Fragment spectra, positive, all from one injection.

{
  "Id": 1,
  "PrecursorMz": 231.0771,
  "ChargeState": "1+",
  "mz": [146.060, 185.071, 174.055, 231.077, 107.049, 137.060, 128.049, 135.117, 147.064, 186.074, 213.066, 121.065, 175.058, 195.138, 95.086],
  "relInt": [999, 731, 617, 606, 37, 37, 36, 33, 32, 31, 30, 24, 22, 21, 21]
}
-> Likely formula C12H10N2O3 ([M+H]+, ion C12H11N2O3+). Class: Carboxylic acids and derivatives. RT = 3.0 min.
Annotated peaks: 146.060 C9H8NO+ | 174.055 C10H8NO2+ | 185.071 C11H9N2O+ | 231.077 C12H11N2O3+ (precursor)
Ranked candidates for C12H10N2O3 [M+H]+: 2-(quinoline-2-carbonylamino)acetic acid, O=C(O)CNC(=O)c1ccc2ccccc2n1 45% | 2-(isoquinoline-1-carbonylamino)acetic acid, O=C(O)CNC(=O)c1nccc2ccccc12 (in silico) 8% | something else 47%

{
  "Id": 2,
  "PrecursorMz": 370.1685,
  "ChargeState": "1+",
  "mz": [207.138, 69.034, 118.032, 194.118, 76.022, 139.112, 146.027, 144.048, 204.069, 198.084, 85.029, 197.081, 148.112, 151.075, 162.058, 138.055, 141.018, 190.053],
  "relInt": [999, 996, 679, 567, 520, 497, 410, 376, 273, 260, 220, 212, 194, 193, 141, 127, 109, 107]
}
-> Likely formula C18H27NO5S ([M+H]+, ion C18H28NO5S+). Class: Carboxylic acids and derivatives. RT = 3.1 min.
Annotated peaks: 69.034 C4H5O+ | 76.022 C2H6NS+ | 85.029 C4H5O2+ | 118.032 C4H8NOS+ | 138.055 C7H8NO2+ | 139.112 C9H15O+ | 141.018 C6H5O4+ | 144.048 C6H10NOS+ | 146.027 C5H8NO2S+ | 148.112 C10H14N+ | 151.075 C9H11O2+ | 162.058 C6H12NO2S+ | 190.053 C7H12NO3S+ | 194.118 C11H16NO2+ | 197.081 C10H13O4+ | 204.069 C8H14NO3S+ | 207.138 C13H19O2+
Ranked candidates for C18H27NO5S [M+H]+: CC(=O)NC(CSC(C)CC(=O)C1C(C)=CC(=O)CC1(C)C)C(=O)O (in silico) 12% | something else 88%

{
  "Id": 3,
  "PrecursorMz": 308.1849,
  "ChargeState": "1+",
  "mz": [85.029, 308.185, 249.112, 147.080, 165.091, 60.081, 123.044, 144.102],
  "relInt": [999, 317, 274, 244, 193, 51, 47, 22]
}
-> Composition C17H26NO4+; not identified further. RT = 3.2 min.
Annotated peaks: 60.081 C3H10N+ | 85.029 C4H5O2+ | 123.044 C7H7O2+ | 147.080 C10H11O+ | 165.091 C10H13O2+ | 249.112 C14H17O4+ | 308.185 C17H26NO4+ (precursor)

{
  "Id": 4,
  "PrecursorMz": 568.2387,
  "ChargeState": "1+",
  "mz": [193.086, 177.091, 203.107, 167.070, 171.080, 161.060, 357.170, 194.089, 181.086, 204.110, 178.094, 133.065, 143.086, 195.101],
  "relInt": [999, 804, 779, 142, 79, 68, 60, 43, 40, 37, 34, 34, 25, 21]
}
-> Likely formula C27H34O12 ([M+NH4]+, ion C27H38NO12+). RT = 3.2 min.
Annotated peaks: 161.060 C10H9O2+ | 167.070 C9H11O3+ | 171.080 C12H11O+ | 177.091 C11H13O2+ | 181.086 C10H13O3+ | 193.086 C11H13O3+ | 203.107 C13H15O2+ | 357.170 C21H25O5+

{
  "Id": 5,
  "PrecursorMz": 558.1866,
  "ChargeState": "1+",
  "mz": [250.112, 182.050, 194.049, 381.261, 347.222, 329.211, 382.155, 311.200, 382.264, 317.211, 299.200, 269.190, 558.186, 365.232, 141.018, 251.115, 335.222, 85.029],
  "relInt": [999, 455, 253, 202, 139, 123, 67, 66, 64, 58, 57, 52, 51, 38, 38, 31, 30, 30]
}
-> Likely formula C22H31N5O10S ([M+H]+, ion C22H32N5O10S+). Class: Purine nucleosides. RT = 3.3 min.
Annotated peaks: 182.050 C6H8N5S+ | 194.049 C7H8N5S+ | 269.190 C19H25O+ | 382.155 C16H24N5O4S+ | 558.186 C22H32N5O10S+ (precursor)

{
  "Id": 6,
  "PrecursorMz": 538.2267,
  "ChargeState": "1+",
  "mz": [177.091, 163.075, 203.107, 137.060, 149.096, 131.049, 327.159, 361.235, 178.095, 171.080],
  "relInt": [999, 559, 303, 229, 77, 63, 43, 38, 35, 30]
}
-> Likely formula C26H32O11 ([M+NH4]+, ion C26H36NO11+). RT = 3.3 min.
Annotated peaks: 131.049 C9H7O+ | 137.060 C8H9O2+ | 149.096 C10H13O+ | 163.075 C10H11O2+ | 177.091 C11H13O2+ | 203.107 C13H15O2+ | 327.159 C20H23O4+

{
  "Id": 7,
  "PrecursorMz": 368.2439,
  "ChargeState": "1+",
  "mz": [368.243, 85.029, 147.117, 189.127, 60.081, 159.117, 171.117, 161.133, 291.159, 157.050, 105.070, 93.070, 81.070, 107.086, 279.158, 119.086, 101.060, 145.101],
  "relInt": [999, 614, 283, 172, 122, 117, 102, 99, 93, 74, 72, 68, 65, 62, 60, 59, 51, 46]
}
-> Level 3: CAR 13:3;O | C20H33NO5 | [M+H]+. Only the carbons, unsaturation and extra oxygens of the chain are known. RT = 3.3 min.
Annotated peaks: 60.081 C3H10N+ | 81.070 C6H9+ | 85.029 C4H5O2+ | 93.070 C7H9+ | 101.060 C5H9O2+ | 105.070 C8H9+ | 107.086 C8H11+ | 119.086 C9H11+ | 145.101 C11H13+ | 147.117 C11H15+ | 157.050 C7H9O4+ | 159.117 C12H15+ | 161.133 C12H17+ | 171.117 C13H15+ | 189.127 C13H17O+ | 279.158 C16H23O4+ | 291.159 C17H23O4+ | 368.243 C20H34NO5+ (precursor)

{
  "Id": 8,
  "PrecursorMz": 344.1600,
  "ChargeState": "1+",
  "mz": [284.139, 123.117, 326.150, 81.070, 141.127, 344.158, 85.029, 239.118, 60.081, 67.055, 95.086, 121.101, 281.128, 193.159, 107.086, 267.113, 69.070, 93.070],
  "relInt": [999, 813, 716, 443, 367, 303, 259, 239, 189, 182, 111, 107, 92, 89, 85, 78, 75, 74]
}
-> Tentative composition C18H22N3O4+. RT = 3.4 min.
Annotated peaks: 60.081 C3H10N+ | 67.055 C5H7+ | 69.070 C5H9+ | 81.070 C6H9+ | 85.029 C4H5O2+ | 93.070 C7H9+ | 95.086 C7H11+ | 107.086 C8H11+ | 121.101 C9H13+ | 123.117 C9H15+ | 141.127 C9H17O+ | 239.118 C15H15N2O+ | 267.113 C16H15N2O2+ | 281.128 C17H17N2O2+ | 284.139 C16H18N3O2+ | 326.150 C18H20N3O3+ | 344.158 C18H22N3O4+ (precursor)

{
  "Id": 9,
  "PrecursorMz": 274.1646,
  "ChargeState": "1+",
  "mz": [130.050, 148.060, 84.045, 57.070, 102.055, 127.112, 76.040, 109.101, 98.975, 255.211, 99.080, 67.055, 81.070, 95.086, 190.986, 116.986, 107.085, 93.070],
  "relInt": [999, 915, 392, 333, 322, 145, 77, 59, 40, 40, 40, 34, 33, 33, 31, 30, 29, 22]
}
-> [M+H]+ of Glu-C8:0 (C13H23NO5); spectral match. CCCCCCCC(=O)NC(CCC(=O)O)C(=O)O. RT = 3.4 min.
Annotated peaks: 57.070 C4H9+ from *CCCC | 67.055 C5H7+ | 84.045 C4H6NO+ | 102.055 C4H8NO2+ | 109.101 C8H13+ | 127.112 C8H15O+ from *C(=O)CCCCCCC | 130.050 C5H8NO3+ | 148.060 C5H10NO4+ from *NC(CCC(=O)O)C(=O)O

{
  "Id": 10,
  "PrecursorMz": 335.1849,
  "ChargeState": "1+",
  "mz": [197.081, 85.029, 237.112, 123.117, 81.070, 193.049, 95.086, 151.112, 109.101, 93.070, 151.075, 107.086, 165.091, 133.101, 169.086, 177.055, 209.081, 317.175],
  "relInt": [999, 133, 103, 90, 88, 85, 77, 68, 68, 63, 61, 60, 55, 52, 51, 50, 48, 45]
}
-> Composition C19H27O5+; not identified further. RT = 3.4 min.
Annotated peaks: 81.070 C6H9+ | 85.029 C4H5O2+ | 93.070 C7H9+ | 95.086 C7H11+ | 107.086 C8H11+ | 109.101 C8H13+ | 123.117 C9H15+ | 133.101 C10H13+ | 151.075 C9H11O2+ | 151.112 C10H15O+ | 165.091 C10H13O2+ | 169.086 C9H13O3+ | 177.055 C10H9O3+ | 193.049 C10H9O4+ | 197.081 C10H13O4+ | 209.081 C11H13O4+ | 237.112 C13H17O4+ | 317.175 C19H25O4+

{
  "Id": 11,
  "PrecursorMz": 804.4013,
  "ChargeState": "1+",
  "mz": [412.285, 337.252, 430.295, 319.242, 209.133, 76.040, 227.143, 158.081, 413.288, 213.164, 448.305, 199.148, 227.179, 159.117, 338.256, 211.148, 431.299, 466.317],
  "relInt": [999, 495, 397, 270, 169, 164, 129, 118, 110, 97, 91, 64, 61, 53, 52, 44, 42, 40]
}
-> Likely formula C38H61NO17 ([M+H]+, ion C38H62NO17+). Class: Steroids and steroid derivatives. RT = 3.5 min.
Annotated peaks: 76.040 C2H6NO2+ | 158.081 C7H12NO3+ | 159.117 C12H15+ | 199.148 C15H19+ | 209.133 C16H17+ | 211.148 C16H19+ | 213.164 C16H21+ | 227.143 C16H19O+ | 227.179 C17H23+ | 319.242 C24H31+ | 337.252 C24H33O+ | 412.285 C26H38NO3+ | 430.295 C26H40NO4+ | 448.305 C26H42NO5+ | 466.317 C26H44NO6+

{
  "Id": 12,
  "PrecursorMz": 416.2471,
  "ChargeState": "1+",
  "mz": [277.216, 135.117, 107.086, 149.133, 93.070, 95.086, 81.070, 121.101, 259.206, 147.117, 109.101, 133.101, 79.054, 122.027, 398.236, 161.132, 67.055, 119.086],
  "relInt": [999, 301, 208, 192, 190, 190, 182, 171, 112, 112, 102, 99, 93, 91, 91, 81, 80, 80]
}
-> Composition C21H38NO5S+; not identified further. RT = 3.6 min.
Annotated peaks: 67.055 C5H7+ | 79.054 C6H7+ | 81.070 C6H9+ | 93.070 C7H9+ | 95.086 C7H11+ | 107.086 C8H11+ | 109.101 C8H13+ | 119.086 C9H11+ | 121.101 C9H13+ | 122.027 C3H8NO2S+ | 133.101 C10H13+ | 135.117 C10H15+ | 147.117 C11H15+ | 149.133 C11H17+ | 161.132 C12H17+ | 259.206 C18H27O+ | 277.216 C18H29O2+ | 398.236 C21H36NO4S+

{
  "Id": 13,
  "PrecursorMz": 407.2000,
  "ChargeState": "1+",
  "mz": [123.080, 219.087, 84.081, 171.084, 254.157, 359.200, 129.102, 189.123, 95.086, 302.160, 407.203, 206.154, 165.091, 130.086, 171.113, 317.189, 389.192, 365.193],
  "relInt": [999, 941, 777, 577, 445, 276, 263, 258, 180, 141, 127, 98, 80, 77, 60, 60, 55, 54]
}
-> Likely formula C18H34N2O4S2 ([M+H]+, ion C18H35N2O4S2+). Class: Carboxylic acids and derivatives. RT = 3.6 min.
Annotated peaks: 84.081 C5H10N+ | 95.086 C7H11+ | 123.080 C8H11O+ | 129.102 C6H13N2O+ | 130.086 C6H12NO2+ | 165.091 C10H13O2+ | 171.084 C9H15OS+ | 171.113 C8H15N2O2+ | 189.123 C8H17N2O3+ | 206.154 C13H20NO+ | 219.087 C10H19OS2+ | 254.157 C14H24NOS+ | 302.160 C15H28NOS2+ | 317.189 C15H29N2O3S+ | 359.200 C17H31N2O4S+ | 365.193 C16H33N2O3S2+ | 389.192 C18H33N2O3S2+ | 407.203 C18H35N2O4S2+ (precursor)
Ranked candidates for C18H34N2O4S2 [M+H]+: CSCCC(CCCCC(=O)NCCCCC(NC(C)=O)C(=O)O)SC (in silico) 12% | something else 88%

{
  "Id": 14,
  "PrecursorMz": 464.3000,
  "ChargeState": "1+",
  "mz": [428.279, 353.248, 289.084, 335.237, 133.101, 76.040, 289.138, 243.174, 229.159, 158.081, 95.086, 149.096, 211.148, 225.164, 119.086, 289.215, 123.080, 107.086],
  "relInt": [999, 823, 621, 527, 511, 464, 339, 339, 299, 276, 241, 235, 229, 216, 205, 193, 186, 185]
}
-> Likely formula C26H41NO6 ([M+H]+, ion C26H42NO6+). Class: Steroids and steroid derivatives. RT = 3.6 min.
Annotated peaks: 76.040 C2H6NO2+ | 95.086 C7H11+ | 107.086 C8H11+ | 119.086 C9H11+ | 123.080 C8H11O+ | 133.101 C10H13+ | 149.096 C10H13O+ | 158.081 C7H12NO3+ | 211.148 C16H19+ | 225.164 C17H21+ | 229.159 C16H21O+ | 243.174 C17H23O+ | 289.215 C19H29O2+ | 335.237 C24H31O+ | 353.248 C24H33O2+ | 428.279 C26H38NO4+

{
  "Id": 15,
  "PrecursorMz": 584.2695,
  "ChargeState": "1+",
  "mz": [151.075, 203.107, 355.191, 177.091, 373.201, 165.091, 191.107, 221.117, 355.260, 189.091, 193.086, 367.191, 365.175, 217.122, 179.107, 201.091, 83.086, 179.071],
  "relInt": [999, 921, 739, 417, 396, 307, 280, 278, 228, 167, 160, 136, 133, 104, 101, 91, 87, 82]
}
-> Likely formula C28H38O12 ([M+NH4]+, ion C28H42NO12+). Class: Lignan glycosides. RT = 3.6 min.
Annotated peaks: 83.086 C6H11+ | 151.075 C9H11O2+ | 165.091 C10H13O2+ | 177.091 C11H13O2+ | 179.071 C10H11O3+ | 179.107 C11H15O2+ | 189.091 C12H13O2+ | 191.107 C12H15O2+ | 193.086 C11H13O3+ | 201.091 C13H13O2+ | 203.107 C13H15O2+ | 217.122 C14H17O2+ | 221.117 C13H17O3+ | 355.191 C22H27O4+ | 373.201 C22H29O5+

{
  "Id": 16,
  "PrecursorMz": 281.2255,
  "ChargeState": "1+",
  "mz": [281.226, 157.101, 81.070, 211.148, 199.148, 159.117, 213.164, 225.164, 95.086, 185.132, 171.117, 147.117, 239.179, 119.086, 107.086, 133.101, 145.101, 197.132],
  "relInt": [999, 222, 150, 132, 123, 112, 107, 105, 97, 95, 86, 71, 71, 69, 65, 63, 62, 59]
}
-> Composition C21H29+; not identified further. RT = 3.7 min.
Annotated peaks: 81.070 C6H9+ | 95.086 C7H11+ | 107.086 C8H11+ | 119.086 C9H11+ | 133.101 C10H13+ | 145.101 C11H13+ | 147.117 C11H15+ | 157.101 C12H13+ | 159.117 C12H15+ | 171.117 C13H15+ | 185.132 C14H17+ | 197.132 C15H17+ | 199.148 C15H19+ | 211.148 C16H19+ | 213.164 C16H21+ | 225.164 C17H21+ | 239.179 C18H23+ | 281.226 C21H29+ (precursor)

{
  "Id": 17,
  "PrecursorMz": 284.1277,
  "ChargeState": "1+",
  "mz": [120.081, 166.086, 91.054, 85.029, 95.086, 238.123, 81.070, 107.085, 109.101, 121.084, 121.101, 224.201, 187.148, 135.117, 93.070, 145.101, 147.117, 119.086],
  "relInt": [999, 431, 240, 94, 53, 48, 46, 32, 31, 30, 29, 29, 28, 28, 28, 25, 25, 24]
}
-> C17H17NO3, [M+H]+: O=C(Cc1ccccc1)NC(Cc1ccccc1)C(=O)O or an isomer (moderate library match). Class: Carboxylic acids and derivatives. RT = 3.8 min.
Annotated peaks: 91.054 C7H7+ | 93.070 C7H9+ | 120.081 C8H10N+ | 166.086 C9H12NO2+ | 238.123 C16H16NO+

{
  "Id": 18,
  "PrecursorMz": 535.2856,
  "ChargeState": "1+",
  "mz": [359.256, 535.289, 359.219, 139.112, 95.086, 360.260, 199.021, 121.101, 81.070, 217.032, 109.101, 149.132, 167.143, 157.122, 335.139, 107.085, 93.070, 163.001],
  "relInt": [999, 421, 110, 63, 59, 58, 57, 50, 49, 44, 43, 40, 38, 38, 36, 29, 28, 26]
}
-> Likely formula C27H44O9 ([M+Na]+, ion C27H44NaO9+). RT = 3.8 min.
Annotated peaks: 81.070 C6H9+ | 95.086 C7H11+ | 109.101 C8H13+ | 121.101 C9H13+ | 139.112 C9H15O+ | 149.132 C11H17+ | 199.021 C6H8NaO6+ | 217.032 C6H10NaO7+ | 359.219 C20H32NaO4+ | 359.256 C21H36NaO3+ | 535.289 C27H44NaO9+ (precursor)

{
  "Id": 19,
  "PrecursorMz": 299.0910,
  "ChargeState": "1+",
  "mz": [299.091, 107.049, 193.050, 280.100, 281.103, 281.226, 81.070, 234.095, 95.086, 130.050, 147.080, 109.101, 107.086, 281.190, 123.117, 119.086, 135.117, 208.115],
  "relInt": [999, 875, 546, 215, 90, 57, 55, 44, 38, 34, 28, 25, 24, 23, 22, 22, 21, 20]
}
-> Composition C17H15O5+; not identified further. RT = 3.8 min.
Annotated peaks: 81.070 C6H9+ | 107.049 C7H7O+ | 193.050 C10H9O4+ | 299.091 C17H15O5+ (precursor)

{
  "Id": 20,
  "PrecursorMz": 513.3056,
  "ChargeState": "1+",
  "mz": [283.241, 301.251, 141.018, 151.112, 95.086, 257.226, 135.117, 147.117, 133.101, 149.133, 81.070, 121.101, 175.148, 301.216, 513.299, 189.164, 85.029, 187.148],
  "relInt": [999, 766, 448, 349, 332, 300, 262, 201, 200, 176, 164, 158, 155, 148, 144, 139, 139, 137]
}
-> Likely formula C27H44O9 ([M+H]+, ion C27H45O9+). Class: Steroids and steroid derivatives. RT = 3.9 min.
Annotated peaks: 81.070 C6H9+ | 85.029 C4H5O2+ | 95.086 C7H11+ | 121.101 C9H13+ | 133.101 C10H13+ | 135.117 C10H15+ | 141.018 C6H5O4+ | 147.117 C11H15+ | 149.133 C11H17+ | 151.112 C10H15O+ | 175.148 C13H19+ | 187.148 C14H19+ | 189.164 C14H21+ | 257.226 C19H29+ | 283.241 C21H31+ | 301.216 C20H29O2+ | 301.251 C21H33O+

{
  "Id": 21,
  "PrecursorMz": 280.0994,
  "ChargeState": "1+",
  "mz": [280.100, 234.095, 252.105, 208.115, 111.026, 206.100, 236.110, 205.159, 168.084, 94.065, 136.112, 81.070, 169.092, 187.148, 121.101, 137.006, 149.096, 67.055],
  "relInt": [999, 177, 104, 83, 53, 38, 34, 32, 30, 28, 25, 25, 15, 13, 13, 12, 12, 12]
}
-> Composition C14H18NO3S+; not identified further. RT = 3.9 min.
Annotated peaks: 67.055 C5H7+ | 81.070 C6H9+ | 94.065 C6H8N+ | 111.026 C6H7S+ | 121.101 C9H13+ | 136.112 C9H14N+ | 137.006 C7H5OS+ | 149.096 C10H13O+ | 168.084 C9H14NS+ | 206.100 C12H16NS+ | 208.115 C12H18NS+ | 234.095 C13H16NOS+ | 236.110 C13H18NOS+ | 252.105 C13H18NO2S+ | 280.100 C14H18NO3S+ (precursor)

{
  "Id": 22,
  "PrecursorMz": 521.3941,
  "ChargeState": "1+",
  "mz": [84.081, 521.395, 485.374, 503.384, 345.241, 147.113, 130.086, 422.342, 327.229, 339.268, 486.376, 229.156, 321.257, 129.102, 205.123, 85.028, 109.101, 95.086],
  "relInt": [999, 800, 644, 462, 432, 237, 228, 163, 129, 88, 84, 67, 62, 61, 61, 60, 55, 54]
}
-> Likely formula C30H52N2O5 ([M+H]+, ion C30H53N2O5+). Class: Steroids and steroid derivatives. RT = 3.9 min.
Annotated peaks: 84.081 C5H10N+ | 85.028 C4H5O2+ | 95.086 C7H11+ | 109.101 C8H13+ | 129.102 C6H13N2O+ | 130.086 C6H12NO2+ | 147.113 C6H15N2O2+ | 205.123 C13H17O2+ | 229.156 C11H21N2O3+ | 327.229 C17H31N2O4+ | 345.241 C22H33O3+ | 422.342 C29H44NO+ | 485.374 C30H49N2O3+ | 503.384 C30H51N2O4+ | 521.395 C30H53N2O5+ (precursor)

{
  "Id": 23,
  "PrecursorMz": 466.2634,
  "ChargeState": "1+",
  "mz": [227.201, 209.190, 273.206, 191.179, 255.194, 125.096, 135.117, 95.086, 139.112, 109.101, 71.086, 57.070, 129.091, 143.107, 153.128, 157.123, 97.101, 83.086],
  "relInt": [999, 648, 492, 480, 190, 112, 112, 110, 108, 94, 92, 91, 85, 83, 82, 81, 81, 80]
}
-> Likely formula C21H36O10 ([M+NH4]+, ion C21H40NO10+). Class: Fatty Acyls. RT = 4.1 min.
Annotated peaks: 57.070 C4H9+ | 71.086 C5H11+ | 83.086 C6H11+ | 95.086 C7H11+ | 97.101 C7H13+ | 109.101 C8H13+ | 125.096 C8H13O+ | 129.091 C7H13O2+ | 135.117 C10H15+ | 139.112 C9H15O+ | 143.107 C8H15O2+ | 153.128 C10H17O+ | 157.123 C9H17O2+ | 191.179 C14H23+ | 209.190 C14H25O+ | 227.201 C14H27O2+ | 255.194 C15H27O3+ | 273.206 C15H29O4+

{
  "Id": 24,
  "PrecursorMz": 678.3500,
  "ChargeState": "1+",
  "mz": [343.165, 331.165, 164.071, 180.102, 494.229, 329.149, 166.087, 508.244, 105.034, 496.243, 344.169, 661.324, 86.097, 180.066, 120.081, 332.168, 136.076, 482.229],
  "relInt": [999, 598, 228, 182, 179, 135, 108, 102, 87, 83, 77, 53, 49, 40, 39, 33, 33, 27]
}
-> Composition C36H48N5O8+; not identified further. Class: Tetrapyrroles and derivatives. RT = 4.1 min.
Annotated peaks: 86.097 C5H12N+ | 105.034 C7H5O+ | 164.071 C9H10NO2+ | 166.087 C9H12NO2+ | 180.066 C9H10NO3+ | 180.102 C10H14NO2+ | 329.149 C18H21N2O4+ | 331.165 C18H23N2O4+ | 343.165 C19H23N2O4+ | 494.229 C27H32N3O6+ | 496.243 C27H34N3O6+ | 508.244 C28H34N3O6+ | 661.324 C36H45N4O8+

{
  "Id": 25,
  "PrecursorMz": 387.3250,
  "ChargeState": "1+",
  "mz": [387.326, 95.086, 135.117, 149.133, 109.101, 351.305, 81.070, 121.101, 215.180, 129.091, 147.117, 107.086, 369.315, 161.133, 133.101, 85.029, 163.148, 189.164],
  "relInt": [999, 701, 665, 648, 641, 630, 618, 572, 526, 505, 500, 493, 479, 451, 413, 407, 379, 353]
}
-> Level 3: related to the [M+H-H2O]+ ion of 24(S)-hydroxycholesterol, CC(C)C(O)CCC(C)C1CCC2C3CC=C4CC(O)CCC4(C)C3CCC12C, with +O -CH2 (+1.9793 Da). 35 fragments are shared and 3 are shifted. Ion formula C26H43O2+. The scaffold is a hypothesis. RT = 4.2 min.
Annotated peaks: 81.070 C6H9+ | 95.086 C7H11+ | 107.086 C8H11+ | 109.101 C8H13+ | 121.101 C9H13+ | 129.091 C7H13O2+ | 133.101 C10H13+ | 135.117 C10H15+ | 147.117 C11H15+ | 149.133 C11H17+ | 161.133 C12H17+ | 163.148 C12H19+ | 189.164 C14H21+ | 215.180 C16H23+ | 369.315 C26H41O+ | 387.326 C26H43O2+ (precursor)

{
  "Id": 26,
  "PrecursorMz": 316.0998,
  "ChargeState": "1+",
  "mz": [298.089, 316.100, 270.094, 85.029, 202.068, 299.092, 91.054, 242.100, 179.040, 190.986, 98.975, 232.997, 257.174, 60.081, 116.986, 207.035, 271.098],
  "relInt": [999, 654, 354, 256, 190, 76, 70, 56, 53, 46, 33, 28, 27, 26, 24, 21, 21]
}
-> Likely formula C17H17NO3S ([M+H]+, ion C17H18NO3S+). RT = 4.2 min.
Annotated peaks: 85.029 C4H5O2+ | 91.054 C7H7+ | 202.068 C12H12NS+ | 242.100 C15H16NS+ | 270.094 C16H16NOS+ | 298.089 C17H16NO2S+ | 316.100 C17H18NO3S+ (precursor)

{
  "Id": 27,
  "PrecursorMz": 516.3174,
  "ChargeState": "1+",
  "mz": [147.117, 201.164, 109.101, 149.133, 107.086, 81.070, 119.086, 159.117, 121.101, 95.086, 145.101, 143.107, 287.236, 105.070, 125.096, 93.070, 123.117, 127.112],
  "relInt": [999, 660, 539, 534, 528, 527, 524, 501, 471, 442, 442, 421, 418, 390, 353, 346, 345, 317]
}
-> Composition C26H46NO9+; not identified further. Another ion of the same compound would help confirm this. RT = 4.2 min.
Annotated peaks: 81.070 C6H9+ | 93.070 C7H9+ | 95.086 C7H11+ | 105.070 C8H9+ | 107.086 C8H11+ | 109.101 C8H13+ | 119.086 C9H11+ | 121.101 C9H13+ | 123.117 C9H15+ | 125.096 C8H13O+ | 127.112 C8H15O+ | 143.107 C8H15O2+ | 145.101 C11H13+ | 147.117 C11H15+ | 149.133 C11H17+ | 159.117 C12H15+ | 201.164 C15H21+ | 287.236 C20H31O+

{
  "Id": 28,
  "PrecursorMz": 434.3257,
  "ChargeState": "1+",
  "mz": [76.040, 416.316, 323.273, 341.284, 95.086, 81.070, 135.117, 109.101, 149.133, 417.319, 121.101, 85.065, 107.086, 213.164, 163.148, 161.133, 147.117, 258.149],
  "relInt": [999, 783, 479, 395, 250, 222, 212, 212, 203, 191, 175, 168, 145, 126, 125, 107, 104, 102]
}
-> [M+H]+ of Glycolithocholic acid (C26H43NO4); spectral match. CC(CCC(=O)NCC(=O)O)C1CCC2C3CCC4CC(O)CCC4(C)C3CCC12C. Class: Lipids and lipid-like molecules > Steroids and steroid derivatives. RT = 4.2 min.
Annotated peaks: 76.040 C2H6NO2+ | 81.070 C6H9+ | 85.065 C5H9O+ | 95.086 C7H11+ | 107.086 C8H11+ | 109.101 C8H13+ | 121.101 C9H13+ | 135.117 C10H15+ | 147.117 C11H15+ | 149.133 C11H17+ | 161.133 C12H17+ | 163.148 C12H19+ | 213.164 C16H21+ | 323.273 C24H35+ | 341.284 C24H37O+ | 416.316 C26H42NO3+

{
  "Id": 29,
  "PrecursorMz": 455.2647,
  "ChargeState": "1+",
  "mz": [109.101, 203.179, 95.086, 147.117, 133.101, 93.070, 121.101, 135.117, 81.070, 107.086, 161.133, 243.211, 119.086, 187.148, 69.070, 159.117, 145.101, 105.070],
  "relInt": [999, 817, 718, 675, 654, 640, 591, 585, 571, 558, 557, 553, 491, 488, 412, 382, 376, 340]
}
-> Composition C24H39O8+; not identified further. RT = 4.2 min.
Annotated peaks: 69.070 C5H9+ | 81.070 C6H9+ | 93.070 C7H9+ | 95.086 C7H11+ | 105.070 C8H9+ | 107.086 C8H11+ | 109.101 C8H13+ | 119.086 C9H11+ | 121.101 C9H13+ | 133.101 C10H13+ | 135.117 C10H15+ | 145.101 C11H13+ | 147.117 C11H15+ | 159.117 C12H15+ | 161.133 C12H17+ | 187.148 C14H19+ | 203.179 C15H23+ | 243.211 C18H27+

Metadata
Organism: Homo sapiens
Mass spectrometer: Q Exactive
Study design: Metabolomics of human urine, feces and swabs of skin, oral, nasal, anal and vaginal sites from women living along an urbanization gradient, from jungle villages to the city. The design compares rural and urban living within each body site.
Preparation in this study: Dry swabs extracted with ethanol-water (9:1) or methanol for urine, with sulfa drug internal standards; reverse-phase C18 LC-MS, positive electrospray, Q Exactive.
Run details: extract: methanol; clinical group: healthy; material: urine; method: C18 positive ESI, Q Exactive
Data set: Amerindians UrbanizationGradient
Keywords: feces, urine, skin, urban
MassIVE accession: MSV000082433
